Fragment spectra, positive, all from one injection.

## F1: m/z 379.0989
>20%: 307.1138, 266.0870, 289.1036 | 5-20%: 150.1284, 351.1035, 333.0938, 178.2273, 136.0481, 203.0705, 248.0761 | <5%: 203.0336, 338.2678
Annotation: Main product ions: 307.1138 C11H19N2O8+, 289.1036 C11H17N2O7+, 266.0870 C9H16NO8+, 150.1284 C10H16N+. Best formula C13H18N2O11 as [M+H]+; not identified further. Energy setting: 25.

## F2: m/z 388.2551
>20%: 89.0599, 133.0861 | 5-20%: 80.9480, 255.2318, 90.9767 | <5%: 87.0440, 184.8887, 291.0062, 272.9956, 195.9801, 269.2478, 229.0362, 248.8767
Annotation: Composition C16H38NO9+; not identified further. This ion alone may not settle the call. Energy setting: 40.

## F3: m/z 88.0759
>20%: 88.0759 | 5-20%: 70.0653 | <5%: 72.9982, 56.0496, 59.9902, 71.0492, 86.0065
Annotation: Fragment formulas: 71.0492 C4H7O+, 70.0653 C4H8N+, 56.0496 C3H6N+. C4H10NO+; most likely C4H9NO as [M+H]+. No structure assigned. Energy setting: 20.
Possible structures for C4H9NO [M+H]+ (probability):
3-iminobutan-2-ol, CC(=N)C(C)O 0.13
4-iminobutan-2-ol, CC(O)CC=N 0.08
4-iminobutan-1-ol, N=CCCCO 0.05
other 0.74

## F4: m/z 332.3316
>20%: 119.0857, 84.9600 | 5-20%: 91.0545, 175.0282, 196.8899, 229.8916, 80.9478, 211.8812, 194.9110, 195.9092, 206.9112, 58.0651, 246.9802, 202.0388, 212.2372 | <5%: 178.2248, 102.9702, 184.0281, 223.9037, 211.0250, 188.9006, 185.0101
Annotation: Fragment formulas: 212.2372 C14H30N+, 119.0857 C9H11+, 91.0545 C7H7+, 58.0651 C3H8N+. Composition C23H42N+; not identified further. Energy setting: 40.

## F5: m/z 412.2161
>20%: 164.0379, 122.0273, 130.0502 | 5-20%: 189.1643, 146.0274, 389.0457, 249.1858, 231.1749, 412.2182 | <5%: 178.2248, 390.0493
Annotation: Fragment formulas: 249.1858 C16H25O2+, 189.1643 C14H21+, 164.0379 C5H10NO3S+, 146.0274 C5H8NO2S+, 130.0502 C5H8NO3+, 122.0273 C3H8NO2S+. C21H34NO5S+; most likely C21H33NO5S as [M+H]+. No structure assigned. Likely class: Carboxylic acids and derivatives. Energy setting: 15.
Possible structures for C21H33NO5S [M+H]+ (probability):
CCCCCCCC=CC=CC=CC(CC(=O)O)SCC(NC(C)=O)C(=O)O (in silico) 0.10
other 0.90

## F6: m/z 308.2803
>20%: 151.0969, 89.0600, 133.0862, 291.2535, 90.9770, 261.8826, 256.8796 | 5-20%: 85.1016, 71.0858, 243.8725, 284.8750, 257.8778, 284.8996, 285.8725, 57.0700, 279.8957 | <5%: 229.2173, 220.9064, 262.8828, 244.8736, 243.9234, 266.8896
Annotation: Fragment formulas: 291.2535 C16H35O4+, 229.2173 C14H29O2+, 151.0969 C6H15O4+, 85.1016 C6H13+, 71.0858 C5H11+, 57.0700 C4H9+. C16H38NO4+; most likely C16H34O4 as [M+NH4]+. No structure assigned. Energy setting: 20.
Possible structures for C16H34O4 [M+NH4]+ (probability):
2-[2-(2-decoxyethoxy)ethoxy]ethanol, CCCCCCCCCCOCCOCCOCCO 0.49
2-[2-[2-(8-methylnonoxy)ethoxy]ethoxy]ethanol, CC(C)CCCCCCCOCCOCCOCCO 0.14
2-[2-[2-(3-methylnonoxy)ethoxy]ethoxy]ethanol, CCCCCCC(C)CCOCCOCCOCCO 0.06
2-[2-[2-(7-methylnonoxy)ethoxy]ethoxy]ethanol, CCC(C)CCCCCCOCCOCCOCCO 0.04
other 0.27

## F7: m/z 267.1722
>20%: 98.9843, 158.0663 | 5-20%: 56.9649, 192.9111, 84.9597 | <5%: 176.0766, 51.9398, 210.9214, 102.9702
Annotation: C12H28O4P+; most likely C12H27O4P as [M+H]+. No structure assigned. Likely class: Organic phosphoric acids and derivatives. Energy setting: 60.
Possible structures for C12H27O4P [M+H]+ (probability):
Tributyl phosphate, CCCCOP(=O)(OCCCC)OCCCC 0.29
Triisobutyl phosphate, CC(C)COP(=O)(OCC(C)C)OCC(C)C 0.05
other 0.66

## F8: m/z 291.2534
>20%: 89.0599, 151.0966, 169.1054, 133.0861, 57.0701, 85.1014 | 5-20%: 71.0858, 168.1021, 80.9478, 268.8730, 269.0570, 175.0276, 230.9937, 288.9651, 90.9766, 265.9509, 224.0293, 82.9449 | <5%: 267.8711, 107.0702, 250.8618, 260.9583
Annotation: Fragments: 151.0966 C6H15O4+, 85.1014 C6H13+, 71.0858 C5H11+, 57.0701 C4H9+. C16H35O4+; most likely C16H34O4 as [M+H]+. No structure assigned. Likely class: Organooxygen compounds. Energy setting: 20.
Possible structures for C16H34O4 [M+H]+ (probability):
2-[2-(2-decoxyethoxy)ethoxy]ethanol, CCCCCCCCCCOCCOCCOCCO 0.45
2-[2-[2-(3-methylnonoxy)ethoxy]ethoxy]ethanol, CCCCCCC(C)CCOCCOCCOCCO 0.03
other 0.52

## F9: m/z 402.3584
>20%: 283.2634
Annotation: Composition C23H48NO4+; not identified further. Energy setting: 40.
Possible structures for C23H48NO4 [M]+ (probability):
2-hexadecanoyloxyethyl-bis(2-hydroxyethyl)-methylazanium, CCCCCCCCCCCCCCCC(=O)OCC[N+](C)(CCO)CCO 0.37
other 0.63

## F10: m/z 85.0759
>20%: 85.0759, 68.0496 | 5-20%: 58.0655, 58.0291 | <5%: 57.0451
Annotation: Composition C4H9N2+; not identified further. Energy setting: 40.
Possible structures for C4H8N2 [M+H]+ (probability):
4-aminobutanenitrile, N#CCCCN 0.22
3,4-dihydro-2H-pyrrol-5-amine, NC1=NCCC1 0.04
other 0.74

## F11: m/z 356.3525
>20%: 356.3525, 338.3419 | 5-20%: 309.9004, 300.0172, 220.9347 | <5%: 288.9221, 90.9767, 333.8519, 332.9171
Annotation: Composition C22H46NO2+; not identified further. Energy setting: 20.

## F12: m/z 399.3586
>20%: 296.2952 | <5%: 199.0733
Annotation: Composition C23H47N2O3+; not identified further. Energy setting: 20.
Possible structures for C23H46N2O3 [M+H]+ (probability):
pendecamaine, CCCCCCCCCCCCCCCC(=O)NCCC[N+](C)(C)CC(=O)[O-] 0.23
other 0.77

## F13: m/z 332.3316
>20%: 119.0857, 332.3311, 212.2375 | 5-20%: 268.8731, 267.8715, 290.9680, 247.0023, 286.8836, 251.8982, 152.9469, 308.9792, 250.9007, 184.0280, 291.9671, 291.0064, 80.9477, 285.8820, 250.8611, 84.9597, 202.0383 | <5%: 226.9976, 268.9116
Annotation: Fragments: 212.2375 C14H30N+, 119.0857 C9H11+. C23H42N+; most likely C23H42N as [M]+. No structure assigned. Energy setting: 25.
Possible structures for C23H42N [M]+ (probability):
dodecyl-[(4-ethylphenyl)methyl]-dimethylazanium, CCCCCCCCCCCC[N+](C)(C)Cc1ccc(CC)cc1 0.30
other 0.70

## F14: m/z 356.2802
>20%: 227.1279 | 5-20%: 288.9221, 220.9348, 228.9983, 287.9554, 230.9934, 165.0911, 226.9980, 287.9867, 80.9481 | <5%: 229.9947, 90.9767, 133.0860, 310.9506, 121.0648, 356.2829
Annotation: Assigned ions: 227.1279 C12H19O4+, 165.0911 C10H13O2+. C20H38NO4+; most likely C20H34O4 as [M+NH4]+. No structure assigned. Likely class: Benzene and substituted derivatives. Energy setting: 20.
Possible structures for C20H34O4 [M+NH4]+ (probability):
CC(C)(C)CC(C)(C)c1ccc(OCCOCCOCCO)cc1 0.39
CC(C)(C)OCCOCCOCCOc1ccc(C(C)(C)C)cc1 0.04
other 0.57

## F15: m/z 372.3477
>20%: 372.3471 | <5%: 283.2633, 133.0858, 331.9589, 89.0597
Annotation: Composition C22H46NO3+; not identified further. Energy setting: 10.

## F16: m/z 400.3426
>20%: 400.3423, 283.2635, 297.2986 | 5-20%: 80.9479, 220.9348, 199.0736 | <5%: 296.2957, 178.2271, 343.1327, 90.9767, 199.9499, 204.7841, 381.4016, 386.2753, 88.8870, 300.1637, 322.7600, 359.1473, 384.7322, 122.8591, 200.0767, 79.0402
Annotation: Composition C23H46NO4+; not identified further. Energy setting: 20.

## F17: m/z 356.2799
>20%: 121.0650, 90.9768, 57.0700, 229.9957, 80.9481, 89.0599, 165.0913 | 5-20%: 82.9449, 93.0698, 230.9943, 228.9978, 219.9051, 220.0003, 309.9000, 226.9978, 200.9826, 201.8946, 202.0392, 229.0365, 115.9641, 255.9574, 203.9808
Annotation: Fragment formulas: 165.0913 C10H13O2+, 121.0650 C8H9O+, 93.0698 C7H9+, 57.0700 C4H9+. Composition C20H38NO4+; not identified further. Energy setting: 40.

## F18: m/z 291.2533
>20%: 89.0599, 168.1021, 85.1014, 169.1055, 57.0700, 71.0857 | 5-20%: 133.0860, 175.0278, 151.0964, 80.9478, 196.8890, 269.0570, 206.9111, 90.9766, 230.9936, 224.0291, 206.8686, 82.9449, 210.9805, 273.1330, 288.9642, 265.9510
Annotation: Fragment formulas: 85.1014 C6H13+, 57.0700 C4H9+. C16H35O4+; most likely C16H34O4 as [M+H]+. No structure assigned. Likely class: Organooxygen compounds. Energy setting: 25.
Possible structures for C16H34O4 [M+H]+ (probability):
2-[2-(2-decoxyethoxy)ethoxy]ethanol, CCCCCCCCCCOCCOCCOCCO 0.40
2-[2-[2-(3-methylnonoxy)ethoxy]ethoxy]ethanol, CCCCCCC(C)CCOCCOCCOCCO 0.04
other 0.56

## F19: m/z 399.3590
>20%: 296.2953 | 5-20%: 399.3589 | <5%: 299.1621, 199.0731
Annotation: Composition C23H47N2O3+; not identified further. Energy setting: 15.
Possible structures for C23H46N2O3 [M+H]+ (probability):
pendecamaine, CCCCCCCCCCCCCCCC(=O)NCCC[N+](C)(C)CC(=O)[O-] 0.23
other 0.77

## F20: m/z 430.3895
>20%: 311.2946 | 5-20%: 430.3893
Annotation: Composition C25H52NO4+; not identified further. Energy setting: 30.

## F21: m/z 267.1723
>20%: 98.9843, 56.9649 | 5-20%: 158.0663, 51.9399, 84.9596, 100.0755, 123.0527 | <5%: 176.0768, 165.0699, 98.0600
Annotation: C12H28O4P+; most likely C12H27O4P as [M+H]+. No structure assigned. Likely class: Organic phosphoric acids and derivatives. Energy setting: 80.
Possible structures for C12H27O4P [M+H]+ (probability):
Tributyl phosphate, CCCCOP(=O)(OCCCC)OCCCC 0.29
Triisobutyl phosphate, CC(C)COP(=O)(OCC(C)C)OCC(C)C 0.05
other 0.66

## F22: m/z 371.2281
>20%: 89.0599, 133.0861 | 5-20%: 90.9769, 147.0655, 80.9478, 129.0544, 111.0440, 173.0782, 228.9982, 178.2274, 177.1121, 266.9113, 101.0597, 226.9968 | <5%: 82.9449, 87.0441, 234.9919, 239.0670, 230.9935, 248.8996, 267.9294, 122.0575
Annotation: Fragment formulas: 133.0861 C6H13O3+, 89.0599 C4H9O2+. Composition C16H35O9+; not identified further. Energy setting: 25.

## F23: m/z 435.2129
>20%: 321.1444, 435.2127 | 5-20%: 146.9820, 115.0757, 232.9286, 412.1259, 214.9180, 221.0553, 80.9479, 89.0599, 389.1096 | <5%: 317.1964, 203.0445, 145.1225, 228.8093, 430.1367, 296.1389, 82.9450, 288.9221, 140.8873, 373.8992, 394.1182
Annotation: Peaks explained: 321.1444 C12H27NaO6P+, 146.9820 C2H5NaO4P+, 115.0757 C6H11O2+. C18H37NaO8P+; most likely C18H37O8P as [M+Na]+. No structure assigned. Likely class: Organic phosphoric acids and derivatives. Energy setting: 25.
Possible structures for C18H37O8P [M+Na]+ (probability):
bis(2-butoxyethyl) 2-(4-oxobutoxy)ethyl phosphate, CCCCOCCOP(=O)(OCCOCCCC)OCCOCCCC=O 0.11
CCCCOCCOP(=O)(OCCOCCCC)OCCOC(=O)CCC (in silico) 0.08
CCCCOCCOP(=O)(OCCOCCCC)OCCOC(=O)C(C)C (in silico) 0.03
other 0.78

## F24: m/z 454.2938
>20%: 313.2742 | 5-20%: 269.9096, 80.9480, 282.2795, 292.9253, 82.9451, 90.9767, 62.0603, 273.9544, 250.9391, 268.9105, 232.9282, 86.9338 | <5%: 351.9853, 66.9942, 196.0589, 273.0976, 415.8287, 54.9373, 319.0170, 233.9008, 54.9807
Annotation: Main product ions: 313.2742 C19H37O3+, 282.2795 C18H36NO+, 62.0603 C2H8NO+. Level 3: LPE 16:0 | C21H44NO7P | [M+H]+. The spectrum gives chain length, not branching or attachment site. Energy setting: 30.

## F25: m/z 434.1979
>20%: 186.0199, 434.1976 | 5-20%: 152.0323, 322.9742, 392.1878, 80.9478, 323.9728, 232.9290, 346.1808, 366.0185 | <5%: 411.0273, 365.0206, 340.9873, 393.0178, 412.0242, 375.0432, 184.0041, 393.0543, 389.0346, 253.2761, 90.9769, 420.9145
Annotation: Main product ions: 186.0199 C5H9NNaO3S+, 152.0323 C5H7NNaO3+. C21H33NNaO5S+; most likely C21H33NO5S as [M+Na]+. No structure assigned. Likely class: Carboxylic acids and derivatives. Energy setting: 30.

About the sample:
Species named by the depositors: Homo sapiens
Project: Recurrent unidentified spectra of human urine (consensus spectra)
